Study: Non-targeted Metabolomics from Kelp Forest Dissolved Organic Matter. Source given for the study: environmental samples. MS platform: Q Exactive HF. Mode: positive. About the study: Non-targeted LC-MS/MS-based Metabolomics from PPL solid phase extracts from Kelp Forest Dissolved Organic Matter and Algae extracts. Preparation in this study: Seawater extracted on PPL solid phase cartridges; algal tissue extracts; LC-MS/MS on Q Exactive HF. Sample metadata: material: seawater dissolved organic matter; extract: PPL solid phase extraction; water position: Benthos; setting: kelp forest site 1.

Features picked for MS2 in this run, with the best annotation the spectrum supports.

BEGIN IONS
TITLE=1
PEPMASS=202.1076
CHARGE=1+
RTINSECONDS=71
84.045 100 C4H6NO+
75.045 97 C3H7O2+
99.045 30 C5H7O2+
97.065 21 C6H9O+
202.107 19 precursor
98.061 14 C5H8NO+
142.086 12 C7H12NO2+
119.070 7 C5H11O3+
60.045 7 C2H6NO+
57.034 6 C3H5O+
83.050 6 C5H7O+
125.060 6 C7H9O2+
143.071 6 C7H11O3+
101.060 5 C5H9O2+
143.034 5 C6H7O4+
124.076 5 C7H10NO+
69.071 4
82.066 4
85.029 3
71.050 3
96.081 3
140.071 3
100.076 3
185.082 3
96.045 3
126.055 3
184.097 2
128.071 2
86.061 2
111.008 2
111.044 2
55.935 2
70.066 2
110.061 2
90.948 2
115.039 2
END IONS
The ion is C9H16NO4+.

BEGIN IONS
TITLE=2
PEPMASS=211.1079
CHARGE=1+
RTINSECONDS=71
110.060 100 C6H8NO+
127.087 62 C6H11N2O+
169.097 48 C8H13N2O2+
151.087 36 C8H11N2O+
109.076 34 C6H9N2+
152.070 29 C8H10NO2+
82.066 26 C5H8N+
128.070 11 C6H10NO2+
211.108 10 precursor
151.074 8
151.039 5 C8H7O3+
109.101 5 C8H13+
123.045 5 C7H7O2+
193.098 5 C10H13N2O2+
195.984 5
95.086 4 C7H11+
83.050 4 C5H7O+
179.069 4
137.059 4
60.045 4
139.087 4
124.076 4
123.081 4
125.071 3
105.070 3
116.966 3
67.055 3
166.982 3
111.044 3
165.055 3
93.922 3
80.946 3
104.038 3
148.977 3
69.034 3
60.053 2
END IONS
The ion is C10H15N2O3+.

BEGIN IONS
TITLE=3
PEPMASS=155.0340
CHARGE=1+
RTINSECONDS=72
95.013 100 C5H3O2+
99.045 31 C5H7O2+
123.008 27
155.034 26 precursor
127.039 18 C6H7O3+
113.964 16
71.050 15 C4H7O+
72.938 13
95.050 12
131.974 9
81.070 8
90.948 6
67.055 6 C5H7+
141.018 6 C6H5O4+
86.097 6
109.065 5
51.941 4
109.101 4
55.935 4
57.034 4
81.034 4
85.029 3
67.019 3
95.086 3
131.951 3
111.045 3
137.061 3
116.966 3
128.951 3
84.021 3
149.961 3
137.024 2
69.034 2
123.045 2
127.076 2
55.055 2
END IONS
The ion is C7H7O4+.

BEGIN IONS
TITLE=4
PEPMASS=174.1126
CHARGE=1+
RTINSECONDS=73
132.066 100 C5H10NO3+
100.040 46 C4H6NO2+
72.045 41 C3H6NO+
117.055 38 C5H9O3+
174.112 27 precursor
100.076 20 C5H10NO+
114.055 18 C5H8NO2+
142.050 17
85.029 17 C4H5O2+
72.081 16 C4H10N+
132.081 14
96.045 12 C5H6NO+
57.034 11 C3H5O+
128.071 10 C6H10NO2+
159.104 10
60.082 8 C3H10N+
58.030 7 C2H4NO+
118.065 7
114.092 6 C6H12NO+
74.061 6 C3H8NO+
115.039 6 C5H7O3+
145.088 6
70.066 6 C4H8N+
87.045 5 C4H7O2+
112.076 5 C6H10NO+
88.076 5 C4H10NO+
58.066 5 C3H8N+
156.102 5 C8H14NO2+
86.061 4 C4H8NO+
56.050 4 C3H6N+
84.045 4 C4H6NO+
89.024 4 C3H5O3+
146.080 4
156.065 4
97.029 3
85.065 3
END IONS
The ion is C8H16NO3+.

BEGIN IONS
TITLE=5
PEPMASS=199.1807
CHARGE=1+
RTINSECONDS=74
74.097 100 C4H12N+
100.076 27 C5H10NO+
199.181 21 precursor
113.000 13
185.045 7
83.086 7 C6H11+
139.039 6
121.029 6
55.055 6 C4H7+
111.045 6
72.045 5 C3H6NO+
139.016 4
97.029 3
194.944 3
154.086 3
70.066 2
95.050 2
97.065 2
155.033 2
99.044 2
128.951 2
127.040 2
93.070 2
81.070 2
171.055 2
81.034 2
117.103 2
153.055 2
69.071 2
111.081 2
107.086 2
139.076 2
85.029 2
196.909 2
67.055 2
57.034 2
END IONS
Likely formula C11H22N2O ([M+H]+, ion C11H23N2O+).
Structure candidates for C11H22N2O [M+H]+, most likely first: 3-cyclohexyl-1,1-diethylurea, CCN(CC)C(=O)NC1CCCCC1, p=0.20; other, p=0.80

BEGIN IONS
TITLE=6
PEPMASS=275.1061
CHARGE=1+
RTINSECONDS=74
172.043 100 C7H10NO2S+
69.071 60 C5H9+
140.071 32 C7H10NO2+
101.042 28 C5H9S+
127.021 24 C6H7OS+
172.097 23 C8H14NO3+
72.081 21 C4H10N+
189.123 19 C8H17N2O3+
84.081 18 C5H10N+
258.080 15 C11H16NO4S+
119.016 12 C4H7O2S+
155.016 12 C7H7O2S+
86.990 9 C3H3OS+
201.124 9 C9H17N2O3+
257.186 7
157.097 7 C7H13N2O2+
275.105 6 precursor
130.050 6 C5H8NO3+
73.065 5 C4H9O+
67.055 4 C5H7+
198.058 4 C9H12NO2S+
58.996 4 C2H3S+
169.097 4 C8H13N2O2+
186.112 4
110.060 4
102.055 4
197.075 4
118.050 4
112.076 4
215.084 3
175.181 3
99.026 3
225.159 3
98.060 3
157.170 2
76.022 2
END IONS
Ion formula probably C11H19N2O4S+.

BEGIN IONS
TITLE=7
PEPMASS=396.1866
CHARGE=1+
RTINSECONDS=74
138.055 100 C7H8NO2+
168.066 53 C8H10NO3+
126.055 21 C6H8NO2+
158.082 14 C7H12NO3+
220.116 14
218.102 12 C9H16NO5+
74.097 11 C4H12N+
98.061 8 C5H8NO+
96.045 8 C5H6NO+
128.072 7 C6H10NO2+
111.045 7 C6H7O2+
200.092 6 C9H14NO4+
100.077 6 C5H10NO+
140.071 6 C7H10NO2+
99.045 5 C5H7O2+
269.860 4
186.075 4
182.200 4
60.045 4
END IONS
Likely formula C16H29NO10 ([M+H]+, ion C16H30NO10+).

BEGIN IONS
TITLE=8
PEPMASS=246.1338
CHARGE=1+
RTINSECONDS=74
111.044 100 C6H7O2+
129.055 93 C6H9O3+
85.029 82 C4H5O2+
83.050 80 C5H7O+
118.087 56 C5H12NO2+
146.081 30 C6H12NO3+
128.071 29 C6H10NO2+
101.060 24 C5H9O2+
72.045 23 C3H6NO+
110.060 17 C6H8NO+
55.055 17 C4H7+
84.045 12 C4H6NO+
57.034 12 C3H5O+
86.061 11 C4H8NO+
100.076 10 C5H10NO+
145.050 8 C6H9O4+
98.024 7 C4H4NO2+
57.071 6 C4H9+
99.008 5 C4H3O3+
69.034 5 C4H5O+
60.045 5 C2H6NO+
124.022 5
228.065 4
73.065 4 C4H9O+
55.018 4
142.087 4
122.024 4
186.076 4
87.045 4
140.108 4
98.060 3
126.055 3
88.040 3
71.050 3
170.942 3
59.050 3
END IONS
The ion is C11H20NO5+.

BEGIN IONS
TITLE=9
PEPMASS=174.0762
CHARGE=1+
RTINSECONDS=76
132.066 100 C5H10NO3+
100.040 57 C4H6NO2+
132.081 33
117.055 33 C5H9O3+
174.075 32 precursor
72.045 28 C3H6NO+
142.050 24 C6H8NO3+
114.056 19 C5H8NO2+
85.029 14 C4H5O2+
96.045 13 C5H6NO+
72.081 13 C4H10N+
118.065 12
97.029 11 C5H5O2+
100.076 10 C5H10NO+
159.104 10
115.076 9 C6H11O2+
57.034 9 C3H5O+
84.045 9 C4H6NO+
128.070 8 C6H10NO2+
58.029 8 C2H4NO+
60.082 7 C3H10N+
74.061 7 C3H8NO+
86.060 7 C4H8NO+
144.081 7
84.081 6 C5H10N+
98.060 6 C5H8NO+
145.089 6
60.045 6 C2H6NO+
114.092 6
156.066 6 C7H10NO3+
58.066 6 C3H8N+
88.076 6 C4H10NO+
115.039 5 C5H7O3+
69.034 5 C4H5O+
83.049 5 C5H7O+
86.024 5 C3H4NO2+
END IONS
The ion is C7H12NO4+.

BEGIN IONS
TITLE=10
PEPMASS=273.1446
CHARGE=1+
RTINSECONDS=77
70.066 100 C4H8N+
176.092 20 C7H14NO4+
144.065 7 C6H10NO3+
116.071 7 C5H10NO2+
84.045 4 C4H6NO+
98.061 3
110.061 2
105.070 2
111.044 2
213.125 2
83.049 2
169.097 2
126.055 2
69.925 2
241.271 1
255.108 1
98.893 1
END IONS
Likely formula C12H20N2O5 ([M+H]+, ion C12H21N2O5+).
Structure candidates for C12H20N2O5 [M+H]+, most likely first: COC(=O)CCC(NC(=O)C1CCCN1)C(=O)OC (in silico), p=0.19; 2-[[(2S)-pyrrolidine-2-carbonyl]amino]heptanedioic acid, O=C(O)CCCCC(NC(=O)C1CCCN1)C(=O)O, p=0.04; other, p=0.77

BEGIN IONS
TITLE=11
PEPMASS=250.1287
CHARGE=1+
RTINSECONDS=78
182.081 100 C9H12NO3+
126.055 94 C6H8NO2+
158.082 81 C7H12NO3+
200.092 76 C9H14NO4+
140.071 69 C7H10NO2+
98.060 51 C5H8NO+
84.045 48 C4H6NO+
141.054 35 C7H9O3+
108.045 26 C6H6NO+
232.134 25
109.028 24 C6H5O2+
176.107 18
138.055 17 C7H8NO2+
200.070 17
190.086 14
112.076 13 C6H10NO+
190.123 12
111.045 11 C6H7O2+
204.103 11
140.042 10
172.112 10
122.059 9 C7H8NO+
75.044 9 C3H7O2+
206.119 8
189.128 8
81.034 8 C5H5O+
224.096 8
204.139 8
218.074 8
131.132 7
168.066 7 C8H10NO3+
135.091 7
163.810 7
141.133 7
70.091 7
END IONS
Likely formula C10H19NO6 ([M+H]+, ion C10H20NO6+).

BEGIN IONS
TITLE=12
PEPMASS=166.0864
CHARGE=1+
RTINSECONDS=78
166.087 100 precursor
151.063 26 C8H9NO2+•
118.087 25
123.068 13 C7H9NO+•
120.045 10 C7H6NO+
138.055 8 C7H8NO2+
122.060 8 C7H8NO+
142.967 7
134.060 6 C8H8NO+
82.029 6 C4H4NO+
67.055 6 C5H7+
114.971 6
138.091 5 C8H12NO+
137.987 5
148.040 5
124.076 4 C7H10NO+
108.045 3 C6H6NO+
106.066 3 C7H8N+
56.050 3 C3H6N+
95.050 3 C6H7O+
148.112 3
74.061 3 C3H8NO+
78.950 2
120.081 2 C8H10N+
139.982 2
58.066 2 C3H8N+
124.086 2
142.978 2
132.961 2
96.081 2 C6H10N+
140.071 2 C7H10NO2+
110.061 2 C6H8NO+
161.197 1
END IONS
The ion is C9H12NO2+.

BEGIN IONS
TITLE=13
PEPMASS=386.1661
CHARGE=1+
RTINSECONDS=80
155.034 100 C7H7O4+
173.044 47 C7H9O5+
113.024 27 C5H5O3+
85.029 24 C4H5O2+
131.034 13 C5H7O4+
83.050 12 C5H7O+
191.055 10 C7H11O6+
111.045 9 C6H7O2+
159.029 7 C6H7O5+
95.013 7 C5H3O2+
123.008 5
141.019 4
117.055 4
145.049 3
87.044 3
129.055 3
127.039 3
99.045 2
75.045 2
99.008 2
157.050 2
316.720 2
283.082 2
92.955 2
237.992 1
57.034 1
69.034 1
74.061 1
END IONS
Likely formula C14H24O11 ([M+NH4]+, ion C14H28NO11+).

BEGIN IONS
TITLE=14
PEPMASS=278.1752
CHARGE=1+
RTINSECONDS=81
278.175 100 precursor
196.097 25 C10H14NO3+
102.092 24 C5H12NO+
58.066 15 C3H8N+
232.065 14
56.050 9 C3H6N+
88.076 9 C4H10NO+
70.066 8 C4H8N+
260.059 7
182.082 5 C9H12NO3+
246.134 5
110.060 5 C6H8NO+
111.044 5 C6H7O2+
83.050 4 C5H7O+
217.043 4
182.049 4
162.091 3 C10H12NO+
99.045 3 C5H7O2+
72.081 3 C4H10N+
221.038 3
136.077 3 C8H10NO+
204.102 3 C12H14NO2+
214.108 3
143.070 3 C7H11O3+
221.058 3
260.128 2
146.080 2
142.087 2 C7H12NO2+
228.123 2
126.055 2 C6H8NO2+
100.076 2 C5H10NO+
84.044 2 C4H6NO+
218.082 2
125.061 2 C7H9O2+
98.061 2 C5H8NO+
95.050 2 C6H7O+
END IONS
The ion is C16H24NO3+.

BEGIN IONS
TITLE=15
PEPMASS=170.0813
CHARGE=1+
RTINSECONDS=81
83.050 100 C5H7O+
84.045 98 C4H6NO+
128.071 74 C6H10NO2+
111.044 62 C6H7O2+
110.060 34 C6H8NO+
60.045 22 C2H6NO+
86.061 22 C4H8NO+
82.066 21 C5H8N+
126.055 15 C6H8NO2+
98.060 15 C5H8NO+
170.081 10 precursor
152.071 9 C8H10NO2+
138.055 9 C7H8NO2+
55.055 9 C4H7+
56.050 6 C3H6N+
100.076 6 C5H10NO+
124.076 4 C7H10NO+
67.055 4
92.050 4
84.081 4
128.951 4
69.034 3
146.961 3
68.050 3
93.058 2
58.066 2
93.034 2
70.066 2
72.045 2
96.081 2
153.128 2
118.963 1
96.045 1
110.024 1
138.091 1
112.076 1
END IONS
The ion is C8H12NO3+. Possibly formed in the source.

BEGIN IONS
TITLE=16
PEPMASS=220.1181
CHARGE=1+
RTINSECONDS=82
170.081 100 C8H12NO3+
111.045 76 C6H7O2+
128.071 64 C6H10NO2+
84.045 52 C4H6NO+
83.050 43 C5H7O+
126.055 37 C6H8NO2+
60.045 23 C2H6NO+
110.060 20 C6H8NO+
152.070 17 C8H10NO2+
82.065 13 C5H8N+
98.060 10 C5H8NO+
188.108 9
188.091 8
113.059 8 C6H9O2+
196.939 7
86.061 7 C4H8NO+
161.063 6
160.110 5
84.081 5 C5H10N+
160.076 4
114.055 4 C5H8NO2+
138.090 4
192.102 4
115.858 4
END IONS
Likely formula C9H17NO5 ([M+H]+, ion C9H18NO5+).

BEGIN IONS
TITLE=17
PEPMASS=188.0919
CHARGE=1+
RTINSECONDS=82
84.045 100 C4H6NO+
128.071 98 C6H10NO2+
111.044 90 C6H7O2+
83.050 76 C5H7O+
170.081 51 C8H12NO3+
126.055 43 C6H8NO2+
60.045 34 C2H6NO+
110.060 28 C6H8NO+
167.055 20
82.066 20 C5H8N+
86.061 18 C4H8NO+
69.034 18 C4H5O+
188.091 17 precursor
129.055 16 C6H9O3+
85.029 12 C4H5O2+
98.061 12 C5H8NO+
152.071 10 C8H10NO2+
100.076 8 C5H10NO+
99.045 7 C5H7O2+
149.045 6
55.055 5 C4H7+
146.082 4 C6H12NO3+
96.045 4 C5H6NO+
72.045 4
124.076 3
55.935 3
84.081 3
114.055 3
156.065 3
61.029 2
97.029 2
71.050 2
56.050 2
58.066 2
87.044 2
68.050 2
END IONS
The ion is C8H14NO4+. Class: Organooxygen compounds. Possibly formed in the source.

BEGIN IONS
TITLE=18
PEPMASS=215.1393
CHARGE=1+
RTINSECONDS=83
198.113 100 C10H16NO3+
70.066 76 C4H8N+
169.134 35 C9H17N2O+
215.139 31 precursor
128.071 29 C6H10NO2+
145.097 20 C6H13N2O2+
99.092 20 C5H11N2+
84.081 17 C5H10N+
151.123 7 C9H15N2+
71.050 7 C4H7O+
74.097 5 C4H12N+
82.066 4
155.060 3
100.076 3
72.082 3
90.948 2
111.045 2
114.056 2
95.050 2
113.964 2
127.040 2
97.893 2
136.953 2
72.938 2
85.035 2
END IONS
Likely formula C10H18N2O3 ([M+H]+, ion C10H19N2O3+).
